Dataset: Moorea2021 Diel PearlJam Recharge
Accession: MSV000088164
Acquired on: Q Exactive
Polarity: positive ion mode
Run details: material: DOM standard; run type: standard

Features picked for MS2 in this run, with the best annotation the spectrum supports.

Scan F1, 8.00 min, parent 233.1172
strong (>30%): 233.117 [precursor] 215.107 [C14H15O2+] 187.112 [C13H15O+] 159.117 [C12H15+]
medium (5-30%): 215.142 205.122 [C13H17O2+] 201.091 [C13H13O2+] 191.107 [C12H15O2+] 187.148 175.075 [C11H11O2+] 173.132 173.096 [C12H13O+] 169.101 [C13H13+] 163.112 [C11H15O+] 159.081 [C11H11O+] 159.045 [C10H7O2+] 157.065 [C11H9O+] 149.096 [C10H13O+] 145.101 [C11H13+] 145.065 [C10H9O+] 131.086 [C10H11+] 121.065 [C8H9O+] 119.086 [C9H11+] 117.070 [C9H9+] 107.086 [C8H11+] 105.070 [C8H9+]
weak (<5%): 172.089 133.101 [C10H13+]
Annotation: Ion formula C14H17O3+; adduct and structure open. (p = 1.00)

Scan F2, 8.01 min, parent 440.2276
strong (>30%): 440.226 [precursor] 423.207 405.191 [C22H29O7+] 391.176 [C21H27O7+] 387.177 377.197 [C21H29O6+] 373.165 [C21H25O6+] 359.186 [C21H27O5+] 355.154 [C21H23O5+] 345.170 [C20H25O5+] 331.154 [C19H23O5+] 327.159 [C20H23O4+] 313.144 [C19H21O4+] 299.164 [C19H23O3+] 285.149 271.133 267.138
medium (5-30%): 391.137 359.149 [C20H23O6+] 345.132 299.128 295.133 [C19H19O3+] 225.128 [C16H17O+] 121.101 [C9H13+] 119.086 [C9H11+] 109.065 [C7H9O+] 107.086 [C8H11+] 95.086 [C7H11+]
Annotation: C22H34NO8+; most likely C22H30O8 as [M+NH4]+. No structure assigned. (p = 0.94)

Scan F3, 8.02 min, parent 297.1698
strong (>30%): 297.169 [precursor] 279.159 [C16H23O4+] 247.133 [C15H19O3+] 239.128 [C13H19O4+] 223.989 219.138 [C14H19O2+] 207.102 [C12H15O3+] 205.122 [C13H17O2+] 205.086 177.091 [C11H13O2+] 97.065 [C6H9O+]
medium (5-30%): 265.144 [C15H21O4+] 237.148 [C14H21O3+] 219.102 [C13H15O3+] 201.127 [C14H17O+] 195.102 [C11H15O3+] 191.107 [C12H15O2+] 187.112 [C13H15O+] 167.070 [C9H11O3+] 163.075 [C10H11O2+] 159.117 [C12H15+] 159.081 [C11H11O+] 149.096 [C10H13O+] 145.101 [C11H13+] 135.081 [C9H11O+] 131.086 [C10H11+] 121.065 [C8H9O+] 107.086 [C8H11+]
Annotation: Ion formula C16H25O5+; adduct and structure open. (p = 0.98).
Possible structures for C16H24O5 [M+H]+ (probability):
- COC1=C(C)C2CCC(C)C3CCC4(C)OOC23C(O1)O4 (0.07)
- COC(=O)C1=CC(O)C23OOC1CC2(C)CCC3C(C)C (0.03)
- other (0.90)

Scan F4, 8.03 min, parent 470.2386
strong (>30%): 435.204 421.193 421.145 417.186 403.175 [C22H27O7+] 393.199 393.147 389.156 385.163 375.184 361.167 357.170 [C21H25O5+] 343.155 [C20H23O5+] 329.169 329.138 325.144 [C20H21O4+] 315.160 315.123 301.144 297.148 283.133 255.139 [C17H19O2+] 149.096 [C10H13O+] 145.101 [C11H13+] 123.080 [C8H11O+] 119.086 [C9H11+] 107.086 [C8H11+] 95.049 [C6H7O+]
Annotation: Ion formula C23H36NO9+; adduct and structure open. (p = 1.00)

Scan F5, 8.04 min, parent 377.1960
strong (>30%): 377.196 [precursor] 345.172 327.159 [C20H23O4+] 299.164 [C19H23O3+] 287.128 [C17H19O4+] 285.148 [C18H21O3+] 259.133 [C16H19O3+] 245.117 [C15H17O3+] 81.070 [C6H9+]
medium (5-30%): 359.186 [C21H27O5+] 341.175 [C21H25O4+] 285.113 257.154 [C17H21O2+] 257.117 [C16H17O3+] 241.123 [C16H17O2+] 225.128 [C16H17O+] 217.122 [C14H17O2+] 211.112 [C15H15O+] 173.096 [C12H13O+] 171.117 [C13H15+] 161.096 [C11H13O+] 157.101 [C12H13+] 149.096 [C10H13O+] 135.080 [C9H11O+] 123.080 [C8H11O+] 107.086 [C8H11+] 95.049 [C6H7O+] 93.070 [C7H9+]
Annotation: Ion formula C21H29O6+; adduct and structure open. (p = 1.00) Possibly an in-source product of F2.

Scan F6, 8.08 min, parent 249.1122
strong (>30%): 249.112 [precursor] 231.102 [C14H15O3+] 203.107 [C13H15O2+] 189.091 [C12H13O2+] 175.112 [C12H15O+] 157.101 [C12H13+] 153.055 [C8H9O3+] 151.075 [C9H11O2+] 137.060 [C8H9O2+] 127.039 [C6H7O3+] 109.065 [C7H9O+] 99.044 [C5H7O2+]
medium (5-30%): 231.137 213.091 [C14H13O2+] 189.127 185.096 [C13H13O+] 175.076 [C11H11O2+] 161.096 [C11H13O+] 159.117 [C12H15+] 147.117 [C11H15+] 147.081 [C10H11O+] 145.101 [C11H13+] 127.075 [C7H11O2+] 117.091 [C6H13O2+] 97.065 [C6H9O+] 95.086 [C7H11+] 95.049 [C6H7O+] 81.070 [C6H9+]
Annotation: Ion formula C14H17O4+; adduct and structure open. (p = 1.00)

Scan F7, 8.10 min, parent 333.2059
strong (>30%): 301.180 [C19H25O3+] 283.169 [C19H23O2+] 265.159 [C19H21O+]
medium (5-30%): 333.206 [precursor] 273.185 [C18H25O2+] 257.154 [C17H21O2+] 255.174 [C18H23O+] 255.138 [C17H19O2+] 247.149 [C19H19+] 241.159 [C17H21O+] 241.122 237.164 [C18H21+] 223.148 [C17H19+] 213.128 [C15H17O+] 199.112 [C14H15O+] 183.117 [C14H15+] 173.096 [C12H13O+] 171.117 [C13H15+] 161.096 [C11H13O+] 159.117 [C12H15+] 157.101 [C12H13+] 149.096 [C10H13O+] 145.101 [C11H13+] 137.060 [C8H9O2+] 135.080 [C9H11O+] 119.086 [C9H11+] 109.065 [C7H9O+] 107.086 [C8H11+]
Annotation: Ion formula C20H29O4+; adduct and structure open. (p = 1.00)

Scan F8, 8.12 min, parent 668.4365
strong (>30%): 668.439 [precursor]
medium (5-30%): 650.424 298.203 280.193 161.096 [C11H13O+] 155.107 [C9H15O2+] 149.097 [C10H13O+] 147.081 [C10H11O+] 145.102 [C11H13+] 137.096 [C9H13O+] 135.081 [C9H11O+] 133.102 [C10H13+] 121.101 [C9H13+] 121.065 [C8H9O+] 119.086 [C9H11+] 113.023 [C5H5O3+] 111.080 [C7H11O+] 109.065 [C7H9O+] 107.085 [C8H11+] 105.070 [C8H9+] 95.086 [C7H11+] 95.049 [C6H7O+] 93.070 [C7H9+] 91.054 [C7H7+] 88.039 [C3H6NO2+] 85.065 [C5H9O+] 83.049 [C5H7O+] 81.070 [C6H9+]
Annotation: Ion formula C36H62NO10+; adduct and structure open. (p = 0.99)

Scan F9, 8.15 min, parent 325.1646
strong (>30%): 325.165 [precursor] 293.138 [C16H21O5+] 265.143 [C15H21O4+] 233.117 [C14H17O3+] 215.107 [C14H15O2+] 205.122 [C13H17O2+]
medium (5-30%): 307.154 [C17H23O5+] 275.128 [C16H19O4+] 261.112 [C15H17O4+] 251.127 [C14H19O4+] 247.133 [C15H19O3+] 229.123 [C15H17O2+] 219.138 [C14H19O2+] 218.979 197.081 [C10H13O4+] 191.107 [C12H15O2+] 187.112 [C13H15O+] 177.127 [C12H17O+] 173.096 [C12H13O+] 159.117 [C12H15+] 158.126 157.122 [C9H17O2+] 145.101 [C11H13+] 137.060 [C8H9O2+] 125.060 [C7H9O2+] 119.086 [C9H11+] 97.065 [C6H9O+] 83.049 [C5H7O+]
Annotation: C17H25O6+; most likely C17H24O6 as [M+H]+. No structure assigned. (p = 0.87)

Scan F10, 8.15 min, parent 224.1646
strong (>30%): 224.165 [precursor] 206.154 [C13H20NO+]
medium (5-30%): 164.107 [C10H14NO+] 150.027
weak (<5%): 180.138 178.159 178.122 [C11H16NO+] 177.115 165.055 163.099 162.092 155.975 152.107 [C9H14NO+] 150.091 [C9H12NO+] 149.023 148.076 146.105 138.091 136.112 136.076 124.076 121.102 121.065 107.086 95.086 93.070
Annotation: Ion formula C13H22NO2+; adduct and structure open. (p = 1.00)

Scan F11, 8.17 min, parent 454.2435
strong (>30%): 419.212 419.165 405.200 405.147 401.194 387.183 387.134 377.158 373.202 [C22H29O5+] 369.169 [C22H25O5+] 359.186 [C21H27O5+] 359.149 [C20H23O6+] 341.175 [C21H25O4+] 327.159 [C20H23O4+] 327.123 313.143 299.164 299.128 285.148 281.154 271.133 229.123 [C15H17O2+] 138.128 133.101 [C10H13+] 109.065 [C7H9O+] 107.086 [C8H11+] 105.070 [C8H9+] 95.049 [C6H7O+]
Annotation: Ion formula C23H36NO8+; adduct and structure open. Class: Prenol lipids. (p = 1.00)

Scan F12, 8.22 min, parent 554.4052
strong (>30%): 554.406 [precursor]
medium (5-30%): 536.394 [C31H54NO6+] 518.384 [C31H52NO5+] 500.374 [C31H50NO4+] 480.368 [C28H50NO5+] 462.358 [C28H48NO4+] 444.347 [C28H46NO3+] 312.217 [C17H30NO4+] 238.180 [C14H24NO2+] 156.102 [C8H14NO2+] 95.086 [C7H11+]
weak (<5%): 426.336 [C28H44NO2+] 294.207 [C17H28NO3+] 284.222 [C16H30NO3+] 266.212 [C16H28NO2+] 147.117 [C11H15+] 138.091 [C8H12NO+] 133.101 [C10H13+] 123.080 [C8H11O+] 121.101 [C9H13+] 119.086 [C9H11+] 115.039 [C5H7O3+] 110.096 [C7H12N+] 107.086 [C8H11+] 105.070 [C8H9+] 102.055 [C4H8NO2+] 93.070 [C7H9+] 81.070 [C6H9+]
Annotation: C31H56NO7+; most likely C31H55NO7 as [M+H]+. No structure assigned. (p = 0.89)

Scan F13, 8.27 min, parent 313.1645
strong (>30%): 295.154 [C16H23O5+] 263.128 [C15H19O4+] 235.132 [C14H19O3+] 221.117 [C13H17O3+] 203.107 [C13H15O2+] 195.102 [C11H15O3+] 161.096 [C11H13O+] 135.080 [C9H11O+]
medium (5-30%): 281.138 [C15H21O5+] 249.112 [C14H17O4+] 231.102 [C14H15O3+] 217.122 [C14H17O2+] 207.102 [C12H15O3+] 189.091 185.096 [C13H13O+] 179.107 [C11H15O2+] 175.112 [C12H15O+] 167.071 [C9H11O3+] 163.076 [C10H11O2+] 157.101 [C12H13+] 147.081 [C10H11O+] 143.086 [C11H11+] 133.101 [C10H13+] 123.080 [C8H11O+] 121.065 [C8H9O+] 119.086 [C9H11+] 115.039 [C5H7O3+] 109.065 [C7H9O+]
Annotation: C16H25O6+; most likely C16H24O6 as [M+H]+. No structure assigned. (p = 0.97)

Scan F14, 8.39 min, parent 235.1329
strong (>30%): 235.133 [precursor] 207.138 [C13H19O2+] 203.107 [C13H15O2+] 175.112 [C12H15O+] 175.075 [C11H11O2+] 165.091 [C10H13O2+] 161.096 [C11H13O+] 157.101 [C12H13+] 147.117 [C11H15+] 147.081 [C10H11O+] 133.101 [C10H13+] 131.086 [C10H11+] 119.086 [C9H11+]
medium (5-30%): 217.123 [C14H17O2+] 203.071 193.123 [C12H17O2+] 193.086 [C11H13O3+] 189.128 [C13H17O+] 161.060 [C10H9O2+] 159.117 [C12H15+] 133.065 [C9H9O+] 129.070 [C10H9+] 117.070 [C9H9+] 107.086 [C8H11+] 105.070 [C8H9+] 93.070 [C7H9+] 91.054 [C7H7+] 79.054 [C6H7+]
Annotation: Ion formula C14H19O3+; adduct and structure open. (p = 1.00)

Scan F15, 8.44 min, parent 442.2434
strong (>30%): 407.212 393.192 393.153 389.092 375.181 [C21H27O6+] 365.158 357.171 [C21H25O5+] 347.186 [C20H27O5+] 347.149 [C19H23O6+] 343.154 [C20H23O5+] 333.170 [C19H25O5+] 333.133 329.175 [C20H25O4+] 321.169 [C18H25O5+] 315.159 [C19H23O4+] 315.122 301.144 297.149 [C19H21O3+] 287.128 273.114 255.139 241.123 [C16H17O2+] 229.123 [C15H17O2+] 163.075 [C10H11O2+] 147.080 [C10H11O+] 109.065 [C7H9O+] 107.085 [C8H11+] 105.070 [C8H9+]
Annotation: C22H36NO8+; most likely C22H32O8 as [M+NH4]+. No structure assigned. (p = 0.93)

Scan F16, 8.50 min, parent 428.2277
strong (>30%): 393.191 [C21H29O7+] 379.177 361.164 [C20H25O6+] 343.154 [C20H23O5+] 333.170 [C19H25O5+] 329.138 [C19H21O5+] 315.159 [C19H23O4+] 301.143 [C18H21O4+] 283.133 [C18H19O3+] 273.149 255.138 227.107 [C15H15O2+] 99.044 [C5H7O2+]
medium (5-30%): 411.205 375.180 [C21H27O6+] 347.186 [C20H27O5+] 347.149 [C19H23O6+] 319.154 [C18H23O5+] 311.128 [C19H19O4+] 297.148 [C19H21O3+] 287.164 [C18H23O3+] 287.128 259.133 241.123 237.129 231.102 [C14H15O3+] 213.128 [C15H17O+] 135.080 [C9H11O+]
Annotation: C21H34NO8+; most likely C21H30O8 as [M+NH4]+. No structure assigned. (p = 0.99)

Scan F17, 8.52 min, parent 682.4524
strong (>30%): 682.453 [precursor] 102.055 [C4H8NO2+]
medium (5-30%): 664.445 135.080 [C9H11O+] 133.102 [C10H13+] 121.101 [C9H13+] 119.086 [C9H11+] 111.081 [C7H11O+] 107.086 [C8H11+] 105.070 [C8H9+] 95.086 [C7H11+] 93.070 [C7H9+] 85.065 [C5H9O+]
weak (<5%): 312.217 [C17H30NO4+] 175.149 [C13H19+] 163.112 [C11H15O+] 161.096 [C11H13O+] 155.107 [C9H15O2+] 151.112 [C10H15O+] 149.096 [C10H13O+] 145.101 [C11H13+] 137.096 [C9H13O+] 111.044 [C6H7O2+] 109.102 [C8H13+] 109.065 [C7H9O+] 101.060 [C5H9O2+] 95.049 [C6H7O+] 81.070 [C6H9+]
Annotation: Ion formula C37H64NO10+; adduct and structure open. (p = 0.97)

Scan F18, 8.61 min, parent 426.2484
strong (>30%): 409.184 391.221 391.170 377.196 [C21H29O6+] 377.159 363.180 [C20H27O6+] 359.186 [C21H27O5+] 359.148 349.165 [C19H25O6+] 345.171 [C20H25O5+] 345.136 341.175 [C21H25O4+] 331.191 [C20H27O4+] 331.154 [C19H23O5+] 317.138 313.180 [C20H25O3+] 313.143 [C19H21O4+] 299.164 [C19H23O3+] 299.128 289.144 285.148 271.133 257.153 243.138 239.108 215.107 [C14H15O2+] 133.101 [C10H13+] 107.085 [C8H11+]
Annotation: C22H36NO7+; most likely C22H32O7 as [M+NH4]+. No structure assigned. (p = 0.93)

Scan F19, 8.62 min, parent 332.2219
strong (>30%): 332.222 [precursor] 265.143 248.164 [C15H22NO2+] 85.065 [C5H9O+]
medium (5-30%): 283.154 265.179 [C16H25O3+] 255.121 251.127 247.170 [C16H23O2+] 241.106 237.148 [C14H21O3+] 233.117 [C14H17O3+] 230.154 [C15H20NO+] 229.159 [C16H21O+] 223.132 [C13H19O3+] 219.138 [C14H19O2+] 215.107 [C14H15O2+] 205.122 [C13H17O2+] 197.117 [C11H17O3+] 191.106 [C12H15O2+] 187.112 [C13H15O+] 181.087 [C10H13O3+] 177.127 [C12H17O+] 159.117 [C12H15+] 145.101 [C11H13+] 129.055 [C6H9O3+] 95.086 [C7H11+] 81.070 [C6H9+]
Annotation: Ion formula C20H30NO3+; adduct and structure open. (p = 1.00)

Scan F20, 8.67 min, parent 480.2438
strong (>30%): 445.226 331.139 [C15H23O8+] 155.070 [C8H11O3+] 119.085 [C9H11+] 115.039 [C5H7O3+] 109.065 [C7H9O+] 87.044 [C4H7O2+]
medium (5-30%): 431.217 413.201 303.107 [C13H19O8+] 291.144 [C13H23O7+] 173.081 [C8H13O4+] 171.117 [C13H15+] 149.096 [C10H13O+] 137.060 [C8H9O2+] 133.101 [C10H13+] 123.080 [C8H11O+] 111.080 [C7H11O+] 109.101 [C8H13+] 107.085 [C8H11+] 105.070 [C8H9+] 101.060 [C5H9O2+] 97.065 [C6H9O+] 95.085 [C7H11+] 95.049 [C6H7O+] 93.070 [C7H9+] 85.065 [C5H9O+] 81.070 [C6H9+]
Annotation: C21H38NO11+; most likely C21H34O11 as [M+NH4]+. No structure assigned. (p = 0.95)
